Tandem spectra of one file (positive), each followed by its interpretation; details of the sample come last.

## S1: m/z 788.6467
[184.0733,446] C5H15NO4P+, [185.0757,50], [647.6285,999],
[786.0535,29]
Call: Composition C45H91NO7P+; not identified further. tR 8.8 min.

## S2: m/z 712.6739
[280.2999,18], [292.2957,14], [310.3066,123],
[328.3227,68] C20H42NO2+, [346.3259,10], [362.3067,76] C23H40NO2+,
[648.6554,81], [648.6819,41], [676.6490,109],
[694.6678,467] C44H88NO4+ (H2O lost), [695.1780,21], [712.6794,999] C44H90NO5+ (precursor)
Call: C44H90NO5+; most likely C44H89NO5 as [M+H]+. No structure assigned. tR 8.9 min.

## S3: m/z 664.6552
[252.2674,41] C17H34N+, [264.2680,395] C18H34N+, [278.2834,61] C19H36N+,
[282.2782,62] C18H36NO+, [292.2979,40] C20H38N+, [616.6337,30],
[628.6328,125], [646.6445,999] C43H84NO2+ (H2O lost), [664.6561,231] C43H86NO3+ (precursor)
Call: Head-group and chain ions give ceramide: Cer 18:1;O2/25:0, C43H85NO3, [M+H]+. tR 9.1 min.

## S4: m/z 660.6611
[252.2689,44] C17H34N+, [264.2675,360] C18H34N+, [278.2826,27] C19H36N+,
[280.3006,20] C19H38N+, [282.2768,38] C18H36NO+, [291.2167,10],
[292.2994,162] C20H38N+, [320.3344,21], [371.3601,28],
[387.3678,31], [396.4135,18], [630.6445,53],
[630.6633,24], [642.6488,194], [643.5225,15],
[643.5780,11], [643.6353,11], [660.6597,999] C44H86NO2+ (precursor)
Call: Composition C44H86NO2+; not identified further. Likely class: Sphingolipids. tR 9.3 min.

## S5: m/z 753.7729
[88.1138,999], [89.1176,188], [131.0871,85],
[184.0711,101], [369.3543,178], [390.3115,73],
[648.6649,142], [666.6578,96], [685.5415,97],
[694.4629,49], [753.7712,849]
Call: No annotation. tR 9.3 min.

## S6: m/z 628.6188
[123.1174,21], [285.2445,48], [313.2722,522] C19H37O3+,
[355.0637,88], [371.0930,24], [383.3140,24],
[411.3415,38], [593.5816,999] C39H77O3+ (H2O + NH3 lost), [611.5947,286] C39H79O4+ (NH3 lost),
[628.6270,104] C39H82NO4+ (precursor)
Call: C39H82NO4+; most likely C39H78O4 as [M+NH4]+. No structure assigned. tR 9.3 min.

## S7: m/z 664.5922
[147.1161,111] C11H15+, [165.1573,42], [217.1929,56],
[295.2259,47], [367.3372,81] C27H43+, [369.3503,999] C27H45+,
[369.3781,73], [370.3593,42], [383.3278,41] C27H43O+,
[384.3329,53], [496.2672,43], [552.3301,115],
[608.3879,81], [646.6322,42], [646.6827,83],
[647.5223,69], [647.5593,275], [647.5906,116]
Call: C45H78NO2+; most likely C45H74O2 as [M+NH4]+. No structure assigned. tR 9.4 min.

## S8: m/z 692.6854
[264.2680,135] C18H34N+, [278.2814,93], [292.2996,172] C20H38N+,
[306.3124,39], [320.3300,32], [367.3373,37],
[369.3498,27], [370.3543,27], [644.6649,22],
[656.6418,22], [656.6691,60] C45H86NO+ (2 H2O lost), [674.6777,999] C45H88NO2+ (H2O lost),
[674.7275,27], [692.6879,242] C45H90NO3+ (precursor)
Call: Lipid Cer 45:1;O2 (C45H89NO3, [M+H]+); chains and positions are not fixed. tR 9.5 min.

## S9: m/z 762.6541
[184.0734,276], [185.0753,39], [250.2550,35],
[264.2668,83] C18H34N+, [325.3121,40] C21H41O2+, [461.3648,57] C29H49O4+,
[463.3763,76] C29H51O4+, [465.3925,195] C29H53O4+, [488.4844,39] C33H62NO+,
[489.3968,43] C31H53O4+, [491.4197,49], [502.5007,40] C34H64NO+,
[575.5057,358] C37H67O4+, [577.5143,154] C37H69O4+, [603.5324,220] C39H71O4+,
[744.7170,336], [745.5132,48], [762.6552,999] C47H88NO6+ (precursor)
Call: Precursor ion composition C47H88NO6+; no structure assigned. tR 9.5 min.

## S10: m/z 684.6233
[299.2546,29], [367.3380,117] C27H43+, [368.3389,36],
[369.3502,999] C27H45+, [385.3448,145] C27H45O+, [439.3768,23],
[467.4077,23], [649.5856,118], [667.5963,109],
[667.6220,32], [684.6185,89]
Call: Lipid CE 18:1;O (C45H78O3, [M+NH4]+); chains and positions are not fixed. tR 9.5 min.

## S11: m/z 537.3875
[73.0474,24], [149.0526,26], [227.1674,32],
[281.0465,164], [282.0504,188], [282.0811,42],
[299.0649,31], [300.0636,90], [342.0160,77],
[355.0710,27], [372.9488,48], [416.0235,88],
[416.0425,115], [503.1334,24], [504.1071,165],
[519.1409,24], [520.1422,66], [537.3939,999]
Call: No confident match or formula. tR 9.6 min.

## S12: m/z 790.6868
[261.2234,16] C18H29O+, [313.2742,14] C19H37O3+, [337.2750,13] C21H37O3+,
[491.4113,18] C31H55O4+, [493.4226,119] C31H57O4+, [495.4394,114] C31H59O4+,
[517.4216,183] C33H57O4+, [519.4360,44], [521.4509,33],
[523.4688,11] C33H63O4+, [545.4543,164] C35H61O4+, [547.4677,65] C35H63O4+,
[573.4872,74] C37H65O4+, [575.4995,234] C37H67O4+, [601.5204,10] C39H69O4+,
[755.6564,11] C49H87O5+ (H2O + NH3 lost), [773.6571,49], [790.6861,999] C49H92NO6+ (precursor)
Call: Composition C49H92NO6+; not identified further. tR 9.7 min.

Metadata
Run details: run type: pooled QC
Title: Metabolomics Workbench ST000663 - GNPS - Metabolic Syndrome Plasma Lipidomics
